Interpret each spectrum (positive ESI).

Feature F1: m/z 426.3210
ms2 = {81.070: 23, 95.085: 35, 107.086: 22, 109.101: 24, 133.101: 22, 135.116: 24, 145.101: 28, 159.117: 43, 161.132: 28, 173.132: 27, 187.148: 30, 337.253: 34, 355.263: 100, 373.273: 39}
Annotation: Likely formula C24H40O5 ([M+NH4]+, ion C24H44NO5+). Likely class: Steroids and steroid derivatives. Elutes at 4.6 min.
Peak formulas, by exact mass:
81.070: C6H9+
95.085: C7H11+
107.086: C8H11+
109.101: C8H13+
133.101: C10H13+
135.116: C10H15+
145.101: C11H13+
159.117: C12H15+
161.132: C12H17+
173.132: C13H17+
187.148: C14H19+
337.253: C24H33O+
355.263: C24H35O2+
373.273: C24H37O3+

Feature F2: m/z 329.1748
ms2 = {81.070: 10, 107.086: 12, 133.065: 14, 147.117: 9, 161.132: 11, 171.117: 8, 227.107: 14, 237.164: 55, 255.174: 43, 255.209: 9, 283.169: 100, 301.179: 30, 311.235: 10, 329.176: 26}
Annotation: The ion is C20H25O4+. Elutes at 4.6 min.
Peak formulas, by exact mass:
81.070: C6H9+
107.086: C8H11+
133.065: C9H9O+
147.117: C11H15+
161.132: C12H17+
171.117: C13H15+
227.107: C15H15O2+
237.164: C18H21+
255.174: C18H23O+
283.169: C19H23O2+
301.179: C19H25O3+
329.176: C20H25O4+ (precursor)

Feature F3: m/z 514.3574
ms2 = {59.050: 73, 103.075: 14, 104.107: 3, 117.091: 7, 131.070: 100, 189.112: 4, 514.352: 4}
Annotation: Likely formula C24H48O10 ([M+NH4]+, ion C24H52NO10+). Elutes at 4.6 min.
Peak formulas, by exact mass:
59.050: C3H7O+
103.075: C5H11O2+
117.091: C6H13O2+
131.070: C6H11O3+
514.352: C24H52NO10+ (precursor)
Candidates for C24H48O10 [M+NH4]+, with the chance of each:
CC(O)COC(C)COC(C)COC(C)COC(C)COC(C)COC(C)COC(C)C(=O)O (in silico) (16%)
CC(O)COC(C)COC(C)COC(C)C(=O)OC(C)COC(C)COC(C)COC(C)CO (8%)
CC(O)COC(C)COC(C)COC(C)COC(C)COC(C)COC(C)COCCC(=O)O (4%)
not listed (72%)

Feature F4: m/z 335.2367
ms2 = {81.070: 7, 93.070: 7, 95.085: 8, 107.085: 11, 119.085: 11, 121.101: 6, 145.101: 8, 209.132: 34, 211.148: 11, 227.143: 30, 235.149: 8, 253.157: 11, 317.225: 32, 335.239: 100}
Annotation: The ion is C24H31O+. Likely class: Steroids and steroid derivatives. Elutes at 4.6 min.
Peak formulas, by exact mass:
81.070: C6H9+
93.070: C7H9+
95.085: C7H11+
107.085: C8H11+
119.085: C9H11+
121.101: C9H13+
145.101: C11H13+
209.132: C16H17+
211.148: C16H19+
227.143: C16H19O+
235.149: C18H19+
253.157: C18H21O+
317.225: C24H29+
335.239: C24H31O+ (precursor)

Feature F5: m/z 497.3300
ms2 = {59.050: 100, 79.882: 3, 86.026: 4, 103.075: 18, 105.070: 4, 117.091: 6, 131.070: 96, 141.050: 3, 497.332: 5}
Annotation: The ion is C24H49O10+. Elutes at 4.6 min.
Peak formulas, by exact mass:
59.050: C3H7O+
103.075: C5H11O2+
105.070: C8H9+
117.091: C6H13O2+
131.070: C6H11O3+
497.332: C24H49O10+ (precursor)

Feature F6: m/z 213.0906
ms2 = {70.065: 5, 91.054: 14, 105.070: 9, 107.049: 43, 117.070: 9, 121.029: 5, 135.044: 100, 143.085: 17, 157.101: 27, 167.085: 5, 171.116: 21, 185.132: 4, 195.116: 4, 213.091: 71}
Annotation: The ion is C14H13O2+. Elutes at 4.7 min.
Peak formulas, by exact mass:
91.054: C7H7+
105.070: C8H9+
107.049: C7H7O+
117.070: C9H9+
121.029: C7H5O2+
135.044: C8H7O2+
143.085: C11H11+
157.101: C12H13+
167.085: C13H11+
213.091: C14H13O2+ (precursor)

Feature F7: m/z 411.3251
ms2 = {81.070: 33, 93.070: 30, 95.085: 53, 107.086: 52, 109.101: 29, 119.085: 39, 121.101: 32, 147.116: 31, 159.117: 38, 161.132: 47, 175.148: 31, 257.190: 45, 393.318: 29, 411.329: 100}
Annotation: Unassigned. Elutes at 4.7 min.

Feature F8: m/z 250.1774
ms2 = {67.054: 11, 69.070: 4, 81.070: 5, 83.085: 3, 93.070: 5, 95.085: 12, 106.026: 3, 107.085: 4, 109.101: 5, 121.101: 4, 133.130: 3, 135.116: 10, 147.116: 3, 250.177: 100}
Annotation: The ion is C13H25NNaO2+. Another ion of the same compound would help confirm this. Elutes at 4.7 min.
Peak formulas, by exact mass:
67.054: C5H7+
69.070: C5H9+
81.070: C6H9+
83.085: C6H11+
93.070: C7H9+
95.085: C7H11+
106.026: C4H5NNaO+
107.085: C8H11+
109.101: C8H13+
121.101: C9H13+
135.116: C10H15+
147.116: C11H15+
250.177: C13H25NNaO2+ (precursor)

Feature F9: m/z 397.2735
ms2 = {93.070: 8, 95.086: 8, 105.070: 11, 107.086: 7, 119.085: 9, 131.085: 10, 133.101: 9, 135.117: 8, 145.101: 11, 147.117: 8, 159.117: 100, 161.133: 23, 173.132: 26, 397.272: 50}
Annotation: Tentative composition C26H37O3+. Elutes at 4.8 min.
Peak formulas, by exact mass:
93.070: C7H9+
95.086: C7H11+
105.070: C8H9+
107.086: C8H11+
119.085: C9H11+
131.085: C10H11+
133.101: C10H13+
135.117: C10H15+
145.101: C11H13+
147.117: C11H15+
159.117: C12H15+
161.133: C12H17+
173.132: C13H17+
397.272: C26H37O3+ (precursor)

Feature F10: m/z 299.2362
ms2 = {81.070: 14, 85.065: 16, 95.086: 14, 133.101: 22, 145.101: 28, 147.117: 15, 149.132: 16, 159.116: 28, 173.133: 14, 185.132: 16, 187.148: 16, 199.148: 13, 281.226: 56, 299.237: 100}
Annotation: The ion is C21H31O+. Likely class: Steroids and steroid derivatives. Elutes at 4.8 min.
Peak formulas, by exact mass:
81.070: C6H9+
85.065: C5H9O+
95.086: C7H11+
133.101: C10H13+
145.101: C11H13+
147.117: C11H15+
149.132: C11H17+
159.116: C12H15+
173.133: C13H17+
185.132: C14H17+
187.148: C14H19+
199.148: C15H19+
281.226: C21H29+
299.237: C21H31O+ (precursor)
Candidates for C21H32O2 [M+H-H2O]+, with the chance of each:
5beta-pregnan-3,20-dione, CC(=O)C1CCC2C3CCC4CC(=O)CCC4(C)C3CCC12C (22%)
CC(=O)C1CCC2C3CC=C4CCCCC4(C)C3C(O)CC12C (7%)
CC(=O)C1CCC2C3CCC4CC=CCC4(C)C3CC(O)C12C (in silico) (3%)
not listed (68%)

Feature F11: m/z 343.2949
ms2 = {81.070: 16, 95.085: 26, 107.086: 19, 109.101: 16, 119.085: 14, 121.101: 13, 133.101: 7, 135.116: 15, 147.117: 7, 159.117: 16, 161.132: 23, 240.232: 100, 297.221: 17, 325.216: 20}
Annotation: The ion is C19H39N2O3+. Elutes at 5.0 min.
Peak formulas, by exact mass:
81.070: C6H9+
95.085: C7H11+
107.086: C8H11+
109.101: C8H13+
119.085: C9H11+
121.101: C9H13+
133.101: C10H13+
135.116: C10H15+
147.117: C11H15+
159.117: C12H15+
161.132: C12H17+
240.232: C15H30NO+

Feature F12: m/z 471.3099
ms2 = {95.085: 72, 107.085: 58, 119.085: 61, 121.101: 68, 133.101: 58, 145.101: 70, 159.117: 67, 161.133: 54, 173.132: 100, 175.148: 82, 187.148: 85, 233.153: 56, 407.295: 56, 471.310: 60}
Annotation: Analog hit: Arjungenin | CC1(C)CCC2(C(=O)O)CCC3(C)C(=CCC4C5(C)CC(O)C(O)C(C)(CO)C5CCC43C)C2C1O | [M+H-H2O]+ | delta -16.0313 | -CH4. 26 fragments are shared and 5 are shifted. That gives C29H43O5+. Treat the relationship as a lead only. Elutes at 5.0 min.
Peak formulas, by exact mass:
95.085: C7H11+
107.085: C8H11+
119.085: C9H11+
121.101: C9H13+
133.101: C10H13+
145.101: C11H13+
159.117: C12H15+
161.133: C12H17+
173.132: C13H17+
175.148: C13H19+
187.148: C14H19+
471.310: C29H43O5+ (precursor)

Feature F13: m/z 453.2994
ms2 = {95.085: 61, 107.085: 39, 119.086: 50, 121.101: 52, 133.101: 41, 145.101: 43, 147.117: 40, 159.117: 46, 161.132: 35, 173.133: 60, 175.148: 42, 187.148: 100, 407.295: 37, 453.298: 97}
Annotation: The ion is C29H41O4+. Elutes at 5.0 min.
Peak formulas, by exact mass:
95.085: C7H11+
107.085: C8H11+
119.086: C9H11+
121.101: C9H13+
133.101: C10H13+
145.101: C11H13+
147.117: C11H15+
159.117: C12H15+
161.132: C12H17+
173.133: C13H17+
175.148: C13H19+
187.148: C14H19+
407.295: C28H39O2+
453.298: C29H41O4+ (precursor)

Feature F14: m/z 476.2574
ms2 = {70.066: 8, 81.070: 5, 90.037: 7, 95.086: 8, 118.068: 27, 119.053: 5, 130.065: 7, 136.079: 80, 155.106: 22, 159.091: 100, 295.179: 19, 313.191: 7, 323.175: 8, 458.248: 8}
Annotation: Likely formula C25H37N3O4S ([M+H]+, ion C25H38N3O4S+). Likely class: Carboxylic acids and derivatives. Elutes at 5.1 min.
Peak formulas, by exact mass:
70.066: C4H8N+
81.070: C6H9+
90.037: C3H8NS+
95.086: C7H11+
118.068: C5H12NS+
119.053: C5H11OS+
130.065: C9H8N+
136.079: C5H14NOS+
155.106: C9H15O2+
159.091: C10H11N2+
295.179: C19H23N2O+
313.191: C19H25N2O2+
323.175: C20H23N2O2+
458.248: C25H36N3O3S+

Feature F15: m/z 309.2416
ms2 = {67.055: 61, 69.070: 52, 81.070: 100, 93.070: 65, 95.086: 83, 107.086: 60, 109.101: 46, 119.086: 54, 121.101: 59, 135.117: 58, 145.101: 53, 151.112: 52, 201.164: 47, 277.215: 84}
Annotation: Level 3: related to FA 18:3;O, with +CH2 (+14.0157 Da). (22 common, 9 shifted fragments) Ion C19H33O3+, neutral C19H32O3. Most simply one more CH2 (methylated form or homolog), position undetermined. The formula is firmer than the structure. Elutes at 5.1 min.
Peak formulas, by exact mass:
67.055: C5H7+
69.070: C5H9+
81.070: C6H9+
93.070: C7H9+
95.086: C7H11+
107.086: C8H11+
109.101: C8H13+
119.086: C9H11+
121.101: C9H13+
135.117: C10H15+
145.101: C11H13+
151.112: C10H15O+
277.215: C18H29O2+

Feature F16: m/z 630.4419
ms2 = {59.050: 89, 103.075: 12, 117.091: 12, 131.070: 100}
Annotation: Likely formula C30H60O12 ([M+NH4]+, ion C30H64NO12+). Elutes at 5.3 min.
Peak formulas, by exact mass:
59.050: C3H7O+
103.075: C5H11O2+
117.091: C6H13O2+
131.070: C6H11O3+
Candidates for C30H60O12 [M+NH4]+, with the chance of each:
CC(O)COC(C)COC(C)COC(C)COC(C)COC(C)COC(C)COC(C)COC(C)COC(C)C(=O)O (in silico) (11%)
CC(O)COC(C)COC(C)COC(C)COC(C)COC(C)COC(C)COC(C)COC(C)COCCC(=O)O (4%)
not listed (85%)

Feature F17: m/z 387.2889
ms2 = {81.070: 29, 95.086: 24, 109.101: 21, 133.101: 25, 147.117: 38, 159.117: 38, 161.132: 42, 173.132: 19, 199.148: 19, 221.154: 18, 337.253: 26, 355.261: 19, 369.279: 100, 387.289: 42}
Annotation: The ion is C25H39O3+. Likely class: Steroids and steroid derivatives. Elutes at 5.3 min.
Peak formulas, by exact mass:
81.070: C6H9+
95.086: C7H11+
109.101: C8H13+
133.101: C10H13+
147.117: C11H15+
159.117: C12H15+
161.132: C12H17+
173.132: C13H17+
199.148: C15H19+
221.154: C14H21O2+
337.253: C24H33O+
369.279: C25H37O2+
387.289: C25H39O3+ (precursor)

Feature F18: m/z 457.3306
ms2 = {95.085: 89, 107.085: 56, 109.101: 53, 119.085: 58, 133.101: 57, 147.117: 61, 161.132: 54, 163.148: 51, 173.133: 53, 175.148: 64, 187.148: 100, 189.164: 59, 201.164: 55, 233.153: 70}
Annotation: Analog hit: Platanic acid | CC(=O)C1CCC2(C(=O)O)CCC3(C)C(CCC4C5(C)CCC(O)C(C)(C)C5CCC43C)C12 | [M+H]+ | delta -2.0157 | -H2. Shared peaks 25, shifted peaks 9. Likely C29H44O4, observed as [M+H]+. Most simply two fewer hydrogens (one more ring or double bond), position undetermined. Treat the relationship as a lead only. Elutes at 5.4 min.
Peak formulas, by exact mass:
95.085: C7H11+
107.085: C8H11+
109.101: C8H13+
119.085: C9H11+
133.101: C10H13+
147.117: C11H15+
161.132: C12H17+
163.148: C12H19+
173.133: C13H17+
175.148: C13H19+
187.148: C14H19+
189.164: C14H21+
201.164: C15H21+
233.153: C15H21O2+

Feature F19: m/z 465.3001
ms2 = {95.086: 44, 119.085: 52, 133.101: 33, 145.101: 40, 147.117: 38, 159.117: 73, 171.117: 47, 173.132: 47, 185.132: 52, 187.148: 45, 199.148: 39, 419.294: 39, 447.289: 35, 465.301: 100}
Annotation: The ion is C30H41O4+. Elutes at 5.4 min.
Peak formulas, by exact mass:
95.086: C7H11+
119.085: C9H11+
133.101: C10H13+
145.101: C11H13+
147.117: C11H15+
159.117: C12H15+
171.117: C13H15+
173.132: C13H17+
185.132: C14H17+
187.148: C14H19+
199.148: C15H19+
419.294: C29H39O2+
447.289: C30H39O3+
465.301: C30H41O4+ (precursor)

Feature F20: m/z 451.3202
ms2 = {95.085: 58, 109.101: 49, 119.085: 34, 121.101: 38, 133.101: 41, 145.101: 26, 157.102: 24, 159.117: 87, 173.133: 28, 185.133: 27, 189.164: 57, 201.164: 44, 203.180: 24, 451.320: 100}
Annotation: The ion is C30H43O3+. Elutes at 5.4 min.
Peak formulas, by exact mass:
95.085: C7H11+
109.101: C8H13+
119.085: C9H11+
121.101: C9H13+
133.101: C10H13+
145.101: C11H13+
157.102: C12H13+
159.117: C12H15+
173.133: C13H17+
185.133: C14H17+
189.164: C14H21+
201.164: C15H21+
203.180: C15H23+
451.320: C30H43O3+ (precursor)

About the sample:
Organism: Mus musculus
MS platform: Q Exactive
Preparation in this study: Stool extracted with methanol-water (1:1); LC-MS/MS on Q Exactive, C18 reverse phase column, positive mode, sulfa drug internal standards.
Time: surgery
Latitude and longitude as deposited: 42.06 N, 87.67 W
Sleep: ad libitum
Strain: C57BL/6N
Treatment: BBS (control)
Extract: methanol-water (1:1)
Material: stool
Method: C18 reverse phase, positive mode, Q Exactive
Data set: ONR Primary - Stool
Keywords: sleep, GNPS, ONR, Stool, Metabolomics
MassIVE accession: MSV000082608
